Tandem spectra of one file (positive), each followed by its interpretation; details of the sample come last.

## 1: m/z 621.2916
m/z: 140.0706 relInt: 54 assignment: C7H10NO2+
m/z: 148.0757 relInt: 54 assignment: C9H10NO+
m/z: 164.0707 relInt: 61 assignment: C9H10NO2+
m/z: 166.0864 relInt: 78 assignment: C9H12NO2+
m/z: 287.1385 relInt: 48 assignment: C16H19N2O3+
m/z: 311.1382 relInt: 100 assignment: C18H19N2O3+
m/z: 313.1533 relInt: 62 assignment: C18H21N2O3+
m/z: 339.1340 relInt: 52 assignment: C19H19N2O4+
m/z: 436.2232 relInt: 45 assignment: C25H30N3O4+
m/z: 452.2180 relInt: 58 assignment: C25H30N3O5+
Annotation?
Likely formula C33H40N4O8 ([M+H]+, ion C33H41N4O8+). Confidence 0.98. Retention time: 3.1 min.

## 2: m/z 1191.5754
m/z: 81.0338 relInt: 27 assignment: C5H5O+
m/z: 85.0285 relInt: 21 assignment: C4H5O2+
m/z: 97.0287 relInt: 33 assignment: C5H5O2+
m/z: 109.0285 relInt: 94 assignment: C6H5O2+
m/z: 127.0391 relInt: 100 assignment: C6H7O3+
m/z: 141.0183 relInt: 32 assignment: C6H5O4+
m/z: 169.0495 relInt: 20 assignment: C8H9O4+
m/z: 187.0604 relInt: 59 assignment: C8H11O5+
m/z: 247.0818 relInt: 35 assignment: C10H15O7+
m/z: 439.3564 relInt: 19 assignment: C30H47O2+
Identity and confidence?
Likely formula C57H90O26 ([M+H]+, ion C57H91O26+). Confidence 0.91. Retention time: 3.5 min.
Structure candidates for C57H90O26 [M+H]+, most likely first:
- CC(=O)OCC1OC(OC2C(O)COC(OC3C(O)C(C)(C)CC4C5=CCC6C7(C)CCC(OC8OC(C(=O)O)C(O)C(O)C8OC8OC(CO)C(O)C(O)C8O)C(C)(CO)C7CCC6(C)C5(C)CCC43C)C2O)C(O)C(OC(C)=O)C1O (in silico) 7%
- CC(=O)OCC1OC(OC2C(O)COC(OC3C(O)C(C)(C)CC4C5=CCC6C7(C)CCC(OC8OC(C(=O)O)C(O)C(O)C8OC8OC(CO)C(O)C(O)C8O)C(C)(CO)C7CCC6(C)C5(C)CCC43C)C2O)C(O)C(O)C1OC(C)=O (in silico) 6%
- not listed 87%

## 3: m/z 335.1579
m/z: 210.1124 relInt: 5 assignment: C11H16NO3+
m/z: 229.1337 relInt: 11 assignment: C14H17N2O+
m/z: 243.1129 relInt: 10 assignment: C14H15N2O2+ (C3H8O3 lost)
m/z: 257.1283 relInt: 100 assignment: C15H17N2O2+ (C2H6O3 lost)
m/z: 258.1316 relInt: 18
m/z: 259.1437 relInt: 5 assignment: C15H19N2O2+ (C2H4O3 lost)
m/z: 285.1230 relInt: 48 assignment: C16H17N2O3+ (CH6O2 lost)
m/z: 286.1263 relInt: 9
m/z: 303.1332 relInt: 54 assignment: C16H19N2O4+ (CH4O lost)
m/z: 304.1366 relInt: 11
What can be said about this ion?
Likely formula C17H22N2O5 ([M+H]+, ion C17H23N2O5+). Confidence 0.99. Retention time: 3.0 min.

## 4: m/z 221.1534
m/z: 58.0656 relInt: 37
m/z: 81.0701 relInt: 40 assignment: C6H9+
m/z: 107.0856 relInt: 42 assignment: C8H11+
m/z: 109.0648 relInt: 38 assignment: C7H9O+
m/z: 119.0492 relInt: 49 assignment: C8H7O+
m/z: 175.1480 relInt: 43 assignment: C13H19+ (CH2O2 lost)
m/z: 178.1228 relInt: 45
m/z: 185.1324 relInt: 100 assignment: C14H17+ (2 H2O lost)
m/z: 203.1428 relInt: 46 assignment: C14H19O+ (H2O lost)
m/z: 221.1538 relInt: 73 assignment: C14H21O2+ precursor
Annotation?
Composition C14H21O2+; not identified further. Confidence 0.99. Retention time: 3.6 min.

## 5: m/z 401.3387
m/z: 72.0811 relInt: 53 assignment: C4H10N+
m/z: 81.0701 relInt: 8 assignment: C6H9+
m/z: 95.0855 relInt: 12 assignment: C7H11+
m/z: 109.1013 relInt: 9 assignment: C8H13+
m/z: 348.2904 relInt: 9 assignment: C22H38NO2+ (2 H2O + NH3 lost)
m/z: 365.3172 relInt: 11 assignment: C22H41N2O2+ (2 H2O lost)
m/z: 366.2993 relInt: 21 assignment: C22H40NO3+ (H2O + NH3 lost)
m/z: 383.3273 relInt: 19 assignment: C22H43N2O3+ (H2O lost)
m/z: 384.3110 relInt: 8 assignment: C22H42NO4+ (NH3 lost)
m/z: 401.3379 relInt: 100 assignment: C22H45N2O4+ precursor
What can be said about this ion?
Likely formula C22H44N2O4 ([M+H]+, ion C22H45N2O4+). Confidence 0.97. Retention time: 3.6 min.

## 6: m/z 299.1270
m/z: 107.0492 relInt: 76 assignment: C7H7O+ from *Cc1cccc(O)c1
m/z: 108.0523 relInt: 5
m/z: 121.0648 relInt: 5 assignment: C8H9O+
m/z: 133.0648 relInt: 100 assignment: C9H9O+
m/z: 134.0682 relInt: 11
m/z: 145.0649 relInt: 10 assignment: C10H9O+
m/z: 149.0598 relInt: 8 assignment: C9H9O2+
m/z: 245.0957 relInt: 9 assignment: C18H13O+ (3 H2O lost)
m/z: 263.1064 relInt: 18 assignment: C18H15O2+ (2 H2O lost)
m/z: 281.1166 relInt: 9 assignment: C18H17O3+ (H2O lost)
Identity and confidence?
Neutral formula C18H18O4 ([M+H]+); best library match Enterolactone, SMILES O=C1OCC(Cc2cccc(O)c2)C1Cc1cccc(O)c1. Retention time: 3.1 min.

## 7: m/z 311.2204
m/z: 67.0546 relInt: 26 assignment: C5H7+
m/z: 81.0700 relInt: 46 assignment: C6H9+
m/z: 93.0699 relInt: 25 assignment: C7H9+
m/z: 95.0856 relInt: 38 assignment: C7H11+
m/z: 109.1012 relInt: 28 assignment: C8H13+
m/z: 121.1012 relInt: 35
m/z: 133.1013 relInt: 22
m/z: 275.2001 relInt: 66 assignment: C18H27O2+ (2 H2O lost)
m/z: 293.2105 relInt: 100 assignment: C18H29O3+ (H2O lost)
m/z: 294.2138 relInt: 24
Identity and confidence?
Composition C18H31O4+; not identified further. Confidence 1.00. Retention time: 3.7 min.

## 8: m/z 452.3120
m/z: 83.0605 relInt: 3 assignment: C4H7N2+
m/z: 95.0604 relInt: 9 assignment: C5H7N2+
m/z: 110.0713 relInt: 71 assignment: C5H8N3+
m/z: 111.0746 relInt: 3
m/z: 112.0869 relInt: 7 assignment: C5H10N3+
m/z: 156.0769 relInt: 32 assignment: C6H10N3O2+
m/z: 406.3066 relInt: 19 assignment: C23H40N3O3+ (CH2O2 lost)
m/z: 407.3105 relInt: 5
m/z: 408.3245 relInt: 3
m/z: 452.3121 relInt: 100 assignment: C24H42N3O5+ precursor
Best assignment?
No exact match. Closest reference: FA 18:2 amide of histidine ([M+H]+ 418.3064), shifted by +34.0055 (+H2O2). So [M+H]+ of C24H41N3O5. Probably two hydroxyls across a double bond; the site is not known. The link is tentative. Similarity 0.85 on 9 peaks. Retention time: 3.4 min.

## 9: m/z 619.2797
m/z: 70.0655 relInt: 14 assignment: C4H8N+
m/z: 86.0964 relInt: 13 assignment: C5H12N+
m/z: 122.0601 relInt: 22 assignment: C7H8NO+
m/z: 140.0706 relInt: 99 assignment: C7H10NO2+
m/z: 148.0757 relInt: 100 assignment: C9H10NO+
m/z: 229.1331 relInt: 10 assignment: C14H17N2O+
m/z: 287.1386 relInt: 87 assignment: C16H19N2O3+
m/z: 288.1423 relInt: 16
m/z: 289.1541 relInt: 56 assignment: C16H21N2O3+
m/z: 434.2084 relInt: 14 assignment: C25H28N3O4+
What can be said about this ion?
Likely formula C33H38N4O8 ([M+H]+, ion C33H39N4O8+). Confidence 0.92. Retention time: 3.0 min.
Structure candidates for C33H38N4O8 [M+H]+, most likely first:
- C=CC1=C(C)C(Cc2[nH]c(C3c4[nH]c(CC5NC(=O)C(C)=C5CCO)c(C)c4C(=O)C3C(=O)O)c(CCC(=O)O)c2C)NC1=O (in silico) 19%
- not listed 81%

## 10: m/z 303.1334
m/z: 124.0758 relInt: 25 assignment: C7H10NO+
m/z: 180.1020 relInt: 100 assignment: C10H14NO2+
m/z: 181.1055 relInt: 11
m/z: 229.1337 relInt: 7 assignment: C14H17N2O+ (C2H2O3 lost)
m/z: 243.1129 relInt: 14 assignment: C14H15N2O2+ (C2H4O2 lost)
m/z: 257.1284 relInt: 46 assignment: C15H17N2O2+ (CH2O2 lost)
m/z: 258.1321 relInt: 7
m/z: 285.1230 relInt: 46 assignment: C16H17N2O3+ (H2O lost)
m/z: 286.1273 relInt: 8
m/z: 303.1333 relInt: 9 assignment: C16H19N2O4+ precursor
What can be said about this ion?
Composition C16H19N2O4+; not identified further. Confidence 0.99. Retention time: 3.0 min.

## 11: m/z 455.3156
m/z: 95.0856 relInt: 91 assignment: C7H11+
m/z: 119.0855 relInt: 68 assignment: C9H11+
m/z: 133.1012 relInt: 71
m/z: 145.1011 relInt: 74 assignment: C11H13+
m/z: 159.1169 relInt: 86 assignment: C12H15+
m/z: 161.0962 relInt: 100 assignment: C11H13O+
m/z: 161.1324 relInt: 76 assignment: C12H17+
m/z: 173.1326 relInt: 81 assignment: C13H17+
m/z: 189.1274 relInt: 90 assignment: C13H17O+
m/z: 455.3156 relInt: 100 assignment: C29H43O4+ precursor
What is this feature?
Composition C29H43O4+; not identified further. Confidence 0.99. Retention time: 3.4 min.

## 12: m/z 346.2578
m/z: 67.0546 relInt: 34 assignment: C5H7+
m/z: 81.0701 relInt: 47 assignment: C6H9+
m/z: 95.0855 relInt: 35 assignment: C7H11+
m/z: 107.0855 relInt: 44 assignment: C8H11+
m/z: 109.1012 relInt: 49 assignment: C8H13+
m/z: 133.1013 relInt: 29
m/z: 155.1067 relInt: 33 assignment: C9H15O2+
m/z: 173.1175 relInt: 100 assignment: C9H17O3+
m/z: 195.1378 relInt: 35
m/z: 275.2001 relInt: 78 assignment: C18H27O2+ (H9NO3 lost)
What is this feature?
Likely formula C18H32O5 ([M+NH4]+, ion C18H36NO5+). Class: Fatty Acyls. Confidence 0.98. Retention time: 3.6 min.

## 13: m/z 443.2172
m/z: 72.0811 relInt: 9
m/z: 86.0967 relInt: 8
m/z: 145.0285 relInt: 20 assignment: C9H5O2+
m/z: 177.0547 relInt: 100 assignment: C10H9O3+
m/z: 178.0582 relInt: 11
m/z: 250.1434 relInt: 10 assignment: C14H20NO3+
m/z: 251.1747 relInt: 6
m/z: 267.1702 relInt: 32 assignment: C14H23N2O3+
m/z: 268.1725 relInt: 5
m/z: 382.2580 relInt: 6
Annotation?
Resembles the [M+H]+ spectrum of Diferuloyl putrescine (COc1cc(C=CC(=O)NCCCCNC(=O)C=Cc2ccc(O)c(OC)c2)ccc1O, m/z 441.2020); the precursor differs by +H2. So [M+H]+ of C24H30N2O6. Treat the relationship as a lead only. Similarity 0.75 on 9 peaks. Retention time: 3.1 min.

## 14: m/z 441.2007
m/z: 145.0284 relInt: 23 assignment: C9H5O2+
m/z: 177.0547 relInt: 100 assignment: C10H9O3+
m/z: 178.0581 relInt: 11
m/z: 248.1281 relInt: 4 assignment: C14H18NO3+
m/z: 265.1545 relInt: 28 assignment: C14H21N2O3+
What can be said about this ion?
Level 3: C24H28N2O6 | [M+H]+ | Diferuloyl putrescine or isomer | COc1cc(C=CC(=O)NCCCCNC(=O)C=Cc2ccc(O)c(OC)c2)ccc1O. Retention time: 3.1 min.

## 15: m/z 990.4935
m/z: 335.2360 relInt: 9 assignment: C24H31O+
m/z: 353.2479 relInt: 45 assignment: C24H33O2+
m/z: 354.2525 relInt: 9
m/z: 371.2581 relInt: 100 assignment: C24H35O3+
m/z: 372.2615 relInt: 18
m/z: 389.2686 relInt: 8 assignment: C24H37O4+
m/z: 406.2943 relInt: 5 assignment: C24H40NO4+
m/z: 424.3060 relInt: 63
m/z: 425.3075 relInt: 13
What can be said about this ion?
Composition C48H80NO16S2+; not identified further. This ion alone may not settle the call. Confidence 0.95. Retention time: 3.6 min.

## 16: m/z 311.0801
m/z: 92.0495 relInt: 19 assignment: C6H6N+
m/z: 108.0444 relInt: 32 assignment: C6H6NO+
m/z: 155.0689 relInt: 5
m/z: 156.0114 relInt: 64 assignment: C6H6NO2S+
m/z: 156.0769 relInt: 74 assignment: C6H10N3O2+
m/z: 157.0150 relInt: 5
m/z: 157.0808 relInt: 5
m/z: 218.0231 relInt: 13 assignment: C6H8N3O4S+ (C6H7N lost)
m/z: 245.1032 relInt: 18 assignment: C12H13N4O2+ (H2O2S lost)
m/z: 311.0801 relInt: 100 assignment: C12H15N4O4S+ precursor
Identity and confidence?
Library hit: Sulfadimethoxine; C12H14N4O4S; [M+H]+; COc1cc(NS(=O)(=O)c2ccc(N)cc2)nc(OC)n1. The spectrum does not separate it from Sulfadoxine (COc1ncnc(NS(=O)(=O)c2ccc(N)cc2)c1OC). Retention time: 3.1 min.

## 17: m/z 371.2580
m/z: 95.0856 relInt: 25 assignment: C7H11+
m/z: 123.0804 relInt: 35 assignment: C8H11O+
m/z: 133.1012 relInt: 29
m/z: 225.1641 relInt: 25 assignment: C17H21+
m/z: 229.1588 relInt: 49 assignment: C16H21O+
m/z: 243.1742 relInt: 30 assignment: C17H23O+
m/z: 261.1848 relInt: 45 assignment: C17H25O2+
m/z: 335.2368 relInt: 36 assignment: C24H31O+ (2 H2O lost)
m/z: 353.2479 relInt: 59 assignment: C24H33O2+ (H2O lost)
m/z: 371.2584 relInt: 100 assignment: C24H35O3+ precursor
What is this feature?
Composition C24H35O3+; not identified further. Confidence 1.00. Retention time: 3.5 min.

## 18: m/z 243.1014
m/z: 105.0699 relInt: 10 assignment: C8H9+
m/z: 107.0492 relInt: 59 assignment: C7H7O+ hydroxybenzyl
m/z: 108.0524 relInt: 5
m/z: 123.0441 relInt: 97 assignment: C7H7O2+
m/z: 124.0474 relInt: 8
m/z: 133.0648 relInt: 100 assignment: C9H9O+
m/z: 134.0681 relInt: 10
m/z: 149.0598 relInt: 5 assignment: C9H9O2+ from *C1COc2cc(O)ccc2C1
m/z: 216.0479 relInt: 5
m/z: 243.1012 relInt: 11 assignment: C15H15O3+ precursor
What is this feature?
Putatively Equol (C15H14O3, [M+H]+): Oc1ccc(C2COc3cc(O)ccc3C2)cc1. Retention time: 3.6 min.

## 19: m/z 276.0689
m/z: 175.1483 relInt: 28
m/z: 185.1326 relInt: 27
m/z: 200.0290 relInt: 71 assignment: C12H8OS+•
m/z: 217.0320 relInt: 100 assignment: C12H9O2S+ (C2H5NO lost)
m/z: 218.0376 relInt: 26
m/z: 221.1539 relInt: 42
m/z: 231.0476 relInt: 81 assignment: C13H11O2S+ (CH3NO lost)
m/z: 244.0426 relInt: 57 assignment: C13H10NO2S+ (CH4O lost)
m/z: 259.0422 relInt: 33 assignment: C14H11O3S+ (NH3 lost)
m/z: 276.0686 relInt: 47 assignment: C14H14NO3S+ precursor
Which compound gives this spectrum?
Composition C14H14NO3S+; not identified further. Confidence 0.90. Retention time: 3.6 min.

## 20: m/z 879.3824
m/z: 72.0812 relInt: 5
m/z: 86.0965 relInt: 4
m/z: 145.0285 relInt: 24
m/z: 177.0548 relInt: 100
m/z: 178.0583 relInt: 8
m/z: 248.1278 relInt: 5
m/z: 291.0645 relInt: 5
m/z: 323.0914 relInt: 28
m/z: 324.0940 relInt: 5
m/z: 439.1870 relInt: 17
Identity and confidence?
Unknown. Retention time: 3.5 min.

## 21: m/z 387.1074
m/z: 130.0413 relInt: 15 assignment: C9H6O+•
m/z: 131.0492 relInt: 40 assignment: C9H7O+
m/z: 145.0648 relInt: 17 assignment: C10H9O+
m/z: 161.0598 relInt: 22 assignment: C10H9O2+
m/z: 162.0676 relInt: 100 assignment: C10H10O2+•
m/z: 163.0726 relInt: 13
m/z: 207.0289 relInt: 24 assignment: C10H7O5+
m/z: 337.0703 relInt: 63 assignment: C19H13O6+ (CH6O2 lost)
m/z: 338.0739 relInt: 14
m/z: 387.1075 relInt: 16 assignment: C20H19O8+ precursor
What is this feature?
Putatively Cleomiscosin A (C20H18O8, [M+H]+): COc1cc(C2Oc3c(OC)cc4ccc(=O)oc4c3OC2CO)ccc1O Isomers are not excluded. Retention time: 3.3 min.

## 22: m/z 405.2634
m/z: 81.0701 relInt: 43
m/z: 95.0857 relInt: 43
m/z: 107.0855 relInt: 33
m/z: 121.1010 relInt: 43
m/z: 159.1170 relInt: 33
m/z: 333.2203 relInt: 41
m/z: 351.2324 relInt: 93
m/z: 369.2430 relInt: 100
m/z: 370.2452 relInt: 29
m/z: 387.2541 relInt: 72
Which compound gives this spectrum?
Unassigned. Retention time: 3.4 min.

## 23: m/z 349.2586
m/z: 81.0701 relInt: 50 assignment: C6H9+
m/z: 93.0700 relInt: 34 assignment: C7H9+
m/z: 95.0856 relInt: 37 assignment: C7H11+
m/z: 107.0855 relInt: 33 assignment: C8H11+
m/z: 121.1012 relInt: 44
m/z: 135.1169 relInt: 44 assignment: C10H15+
m/z: 149.1325 relInt: 30 assignment: C11H17+
m/z: 224.0919 relInt: 94
m/z: 277.2160 relInt: 100 assignment: C18H29O2+ (H8O4 lost)
m/z: 295.2262 relInt: 35 assignment: C18H31O3+ (3 H2O lost)
Identity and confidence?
Likely formula C18H36O6 ([M+H]+, ion C18H37O6+). Confidence 0.95. Retention time: 3.0 min.
Structure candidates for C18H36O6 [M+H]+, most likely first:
- 9,10,12,13-Tetrahydroxyoctadecanoic acid, CCCCCC(O)C(O)CC(O)C(O)CCCCCCCC(=O)O 19%
- O=C(O)CCCCCCCC(O)CCC(O)C(O)CCCCCO (in silico) 5%
- not listed 76%

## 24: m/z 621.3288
m/z: 86.0964 relInt: 25 assignment: C5H12N+
m/z: 346.1916 relInt: 17 assignment: C22H24N3O+
m/z: 348.2092 relInt: 18 assignment: C24H28O2+•
m/z: 373.1759 relInt: 100 assignment: C20H25N2O5+
m/z: 374.1792 relInt: 19
m/z: 406.2108 relInt: 15 assignment: C24H28N3O3+
m/z: 464.2183 relInt: 63 assignment: C26H30N3O5+
m/z: 465.2231 relInt: 45
m/z: 589.3052 relInt: 37 assignment: C33H41N4O6+ (CH4O lost)
m/z: 590.3018 relInt: 20
Annotation?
Likely formula C34H44N4O7 ([M+H]+, ion C34H45N4O7+). Confidence 0.93. Retention time: 3.4 min.
Structure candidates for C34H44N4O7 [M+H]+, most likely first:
- CCC1=C(C)C(Cc2[nH]c(C=C3N=C(C=C4NC(=O)C(C)C4C(C)OC)C(C)=C3CCC(=O)O)c(CCC(=O)O)c2C)NC1=O (in silico) 11%
- not listed 89%

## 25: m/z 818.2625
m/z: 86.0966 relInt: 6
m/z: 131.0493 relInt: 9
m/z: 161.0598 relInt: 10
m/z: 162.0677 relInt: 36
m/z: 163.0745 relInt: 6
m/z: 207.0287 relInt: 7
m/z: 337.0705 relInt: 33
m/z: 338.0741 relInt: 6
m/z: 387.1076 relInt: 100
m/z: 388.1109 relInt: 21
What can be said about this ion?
Unassigned. Retention time: 3.3 min.

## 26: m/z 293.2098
m/z: 67.0547 relInt: 36 assignment: C5H7+
m/z: 81.0700 relInt: 60 assignment: C6H9+
m/z: 93.0699 relInt: 36 assignment: C7H9+
m/z: 95.0855 relInt: 36 assignment: C7H11+
m/z: 107.0855 relInt: 52 assignment: C8H11+
m/z: 119.0855 relInt: 30 assignment: C9H11+
m/z: 133.1011 relInt: 35
m/z: 147.1169 relInt: 32 assignment: C11H15+
m/z: 275.2000 relInt: 100 assignment: C18H27O2+ (H2O lost)
m/z: 293.2113 relInt: 34 assignment: C18H29O3+ precursor
Best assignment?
Composition C18H29O3+; not identified further. Confidence 1.00. Retention time: 3.6 min.

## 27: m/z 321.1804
m/z: 83.0857 relInt: 20 assignment: C6H11+
m/z: 108.0808 relInt: 55 assignment: C7H10N+
m/z: 126.0914 relInt: 47 assignment: C7H12NO+
m/z: 136.0757 relInt: 18 assignment: C8H10NO+
m/z: 150.0914 relInt: 83 assignment: C9H12NO+
m/z: 168.1020 relInt: 100 assignment: C9H14NO2+
m/z: 178.0863 relInt: 64 assignment: C10H12NO2+
m/z: 196.0969 relInt: 29 assignment: C10H14NO3+
m/z: 275.1751 relInt: 35 assignment: C16H23N2O2+ (CH2O2 lost)
m/z: 303.1696 relInt: 29 assignment: C17H23N2O3+ (H2O lost)
Best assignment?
Likely formula C17H24N2O4 ([M+H]+, ion C17H25N2O4+). Confidence 0.92. Retention time: 3.1 min.

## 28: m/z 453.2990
m/z: 95.0856 relInt: 29 assignment: C7H11+
m/z: 119.0856 relInt: 34 assignment: C9H11+
m/z: 133.1012 relInt: 38
m/z: 145.1012 relInt: 36 assignment: C11H13+
m/z: 159.1169 relInt: 46 assignment: C12H15+
m/z: 161.0964 relInt: 30 assignment: C11H13O+
m/z: 161.1326 relInt: 100 assignment: C12H17+
m/z: 173.1326 relInt: 40 assignment: C13H17+
m/z: 175.1481 relInt: 24 assignment: C13H19+
m/z: 187.1481 relInt: 29 assignment: C14H19+
Identity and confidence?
Composition C29H41O4+; not identified further. Confidence 0.92. Retention time: 3.6 min.

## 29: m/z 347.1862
m/z: 159.0806 relInt: 11 assignment: C11H11O+
m/z: 201.0910 relInt: 100 assignment: C13H13O2+
m/z: 202.0944 relInt: 14
m/z: 227.1068 relInt: 11 assignment: C15H15O2+
m/z: 267.1740 relInt: 46 assignment: C19H23O+ (CH4O4 lost)
m/z: 283.1688 relInt: 12 assignment: C19H23O2+ (CH2O2 + H2O lost)
m/z: 329.1747 relInt: 64 assignment: C20H25O4+ (H2O lost)
m/z: 330.1782 relInt: 15
m/z: 331.1902 relInt: 14
m/z: 347.1863 relInt: 10 assignment: C20H27O5+ precursor
Identity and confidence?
Composition C20H27O5+; not identified further. Confidence 1.00. Retention time: 3.4 min.

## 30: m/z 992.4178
m/z: 70.0655 relInt: 100 assignment: C4H8N+
m/z: 72.0811 relInt: 19 assignment: C4H10N+
m/z: 136.0758 relInt: 100 assignment: C8H10NO+
m/z: 159.0918 relInt: 26 assignment: C10H11N2+
m/z: 188.0705 relInt: 44 assignment: C11H10NO2+
m/z: 215.0817 relInt: 16 assignment: C12H11N2O2+
m/z: 270.1230 relInt: 21 assignment: C15H16N3O2+
m/z: 314.1491 relInt: 33 assignment: C17H20N3O3+
m/z: 342.1440 relInt: 23
m/z: 451.2009 relInt: 19
Best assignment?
Legumenin, CC(C)C1NC(=O)C2NC(=O)C(Cc3ccc(O)cc3)NC(=O)C3CCCN3C(=O)C3CC(Oc4ccc(cc4)CC(NC1=O)C(=O)NC(C(C)O)C(=O)NC(C(=O)O)Cc1cn2c2ccccc12)C(=O)N3 or a close isomer (C50H57N9O13, [M+H]+). Confidence 0.93. Retention time: 3.2 min.
Structure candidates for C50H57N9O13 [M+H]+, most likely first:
- Legumenin, CC(C)C1NC(=O)C2NC(=O)C(Cc3ccc(O)cc3)NC(=O)C3CCCN3C(=O)C3CC(Oc4ccc(cc4)CC(NC1=O)C(=O)NC(C(C)O)C(=O)NC(C(=O)O)Cc1cn2c2ccccc12)C(=O)N3 40%
- not listed 60%

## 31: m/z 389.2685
m/z: 95.0855 relInt: 12 assignment: C7H11+
m/z: 101.0597 relInt: 11 assignment: C5H9O2+
m/z: 145.1012 relInt: 14 assignment: C11H13+
m/z: 157.1013 relInt: 12 assignment: C12H13+
m/z: 159.1169 relInt: 15 assignment: C12H15+
m/z: 335.2370 relInt: 26 assignment: C24H31O+ (3 H2O lost)
m/z: 353.2477 relInt: 74 assignment: C24H33O2+ (2 H2O lost)
m/z: 354.2511 relInt: 22
m/z: 371.2582 relInt: 100 assignment: C24H35O3+ (H2O lost)
m/z: 372.2617 relInt: 30
Annotation?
Composition C24H37O4+; not identified further. Confidence 1.00. Retention time: 3.6 min.
Structure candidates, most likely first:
- 3beta-Hydroxy-11-oxo-5beta-chol-8-en-24-oic Acid, CC(CCC(=O)O)C1CCC2C3=C(C(=O)CC21C)C1(C)CCC(O)CC1CC3 as [M+H]+ 4%
- 3,12-Diketocholanic acid, CC(CCC(=O)O)C1CCC2C3CCC4CC(=O)CCC4(C)C3CC(=O)C12C as [M+H]+ 4%
- 3beta,7alpha,12alpha-Trihydroxychol-5-en-24-oic Acid, CC(CCC(=O)O)C1CCC2C3C(O)C=C4CC(O)CCC4(C)C3CC(O)C12C as [M+H-H2O]+ 3%
- not listed 89%

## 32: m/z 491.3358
m/z: 95.0855 relInt: 89 assignment: C7H11+
m/z: 107.0856 relInt: 69 assignment: C8H11+
m/z: 119.0856 relInt: 100 assignment: C9H11+
m/z: 121.1013 relInt: 69
m/z: 145.1013 relInt: 79 assignment: C11H13+
m/z: 147.1169 relInt: 66 assignment: C11H15+
m/z: 159.1171 relInt: 88 assignment: C12H15+
m/z: 161.1325 relInt: 66 assignment: C12H17+
m/z: 173.1327 relInt: 100 assignment: C13H17+
m/z: 187.1479 relInt: 73 assignment: C14H19+
Identity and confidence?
Composition C29H47O6+; not identified further. This ion alone may not settle the call. Confidence 0.97. Retention time: 3.6 min.

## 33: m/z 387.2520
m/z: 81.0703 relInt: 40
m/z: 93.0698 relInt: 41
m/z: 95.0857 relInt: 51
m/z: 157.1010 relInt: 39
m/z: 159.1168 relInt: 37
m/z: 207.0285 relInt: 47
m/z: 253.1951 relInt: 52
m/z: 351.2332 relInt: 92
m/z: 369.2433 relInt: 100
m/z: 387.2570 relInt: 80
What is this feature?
Unknown. Retention time: 3.5 min.

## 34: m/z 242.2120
m/z: 123.1168 relInt: 14 assignment: C9H15+
m/z: 182.1904 relInt: 100 assignment: C12H24N+ (C2H4O2 lost)
m/z: 183.1938 relInt: 14
m/z: 242.2114 relInt: 99 assignment: C14H28NO2+ precursor
Annotation?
Likely formula C14H27NO2 ([M+H]+, ion C14H28NO2+). Confidence 0.94. Retention time: 3.6 min.

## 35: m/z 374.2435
m/z: 110.0713 relInt: 18 assignment: C5H8N3+
m/z: 156.0769 relInt: 76 assignment: C6H10N3O2+
m/z: 157.0808 relInt: 5
m/z: 219.1746 relInt: 100 assignment: C15H23O+
m/z: 220.1779 relInt: 17
m/z: 374.2433 relInt: 8 assignment: C21H32N3O3+ precursor
Which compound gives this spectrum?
Likely formula C21H31N3O3 ([M+H]+, ion C21H32N3O3+). Class: Carboxylic acids and derivatives. Confidence 0.98. Retention time: 3.2 min.
Structure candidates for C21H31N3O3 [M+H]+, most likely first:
- CC(C)(C)c1cc(CNC(Cc2cnc[nH]2)C(=O)O)cc(C(C)(C)C)c1O (in silico) 20%
- not listed 80%

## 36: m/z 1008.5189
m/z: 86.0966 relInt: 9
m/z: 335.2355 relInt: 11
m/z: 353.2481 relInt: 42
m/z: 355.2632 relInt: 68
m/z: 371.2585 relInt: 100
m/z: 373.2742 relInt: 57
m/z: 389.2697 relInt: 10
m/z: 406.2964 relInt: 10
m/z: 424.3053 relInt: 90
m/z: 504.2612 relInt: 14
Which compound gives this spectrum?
Unknown. Retention time: 3.6 min.

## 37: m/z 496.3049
m/z: 86.0966 relInt: 13 assignment: C5H12N+
m/z: 104.1070 relInt: 38 assignment: C5H14NO+
m/z: 124.9999 relInt: 4 assignment: C2H6O4P+
m/z: 184.0734 relInt: 100 assignment: C5H15NO4P+
m/z: 185.0770 relInt: 6
What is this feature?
[M+H]+ of PC 15:0, C23H46NO8P. Confidence 0.94. Retention time: 3.1 min.

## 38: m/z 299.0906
m/z: 107.0492 relInt: 100 assignment: C7H7O+
m/z: 108.0525 relInt: 7
m/z: 193.0495 relInt: 5 assignment: C10H9O4+
m/z: 239.0703 relInt: 12 assignment: C15H11O3+ (C2H4O2 lost)
m/z: 253.0858 relInt: 20 assignment: C16H13O3+ (CH2O2 lost)
m/z: 281.0804 relInt: 11 assignment: C17H13O4+ (H2O lost)
Annotation?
Composition C17H15O5+; not identified further. Confidence 1.00. Retention time: 3.0 min.

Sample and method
Species: Mus musculus
MS platform: Q Exactive
Preparation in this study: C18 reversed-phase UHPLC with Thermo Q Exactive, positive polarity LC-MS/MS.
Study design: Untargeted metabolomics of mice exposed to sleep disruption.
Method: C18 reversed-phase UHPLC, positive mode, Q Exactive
Treatment: sleep disruption (group not specified)
Strain: C57BL/6N
Study: ONR MouseStudy
MassIVE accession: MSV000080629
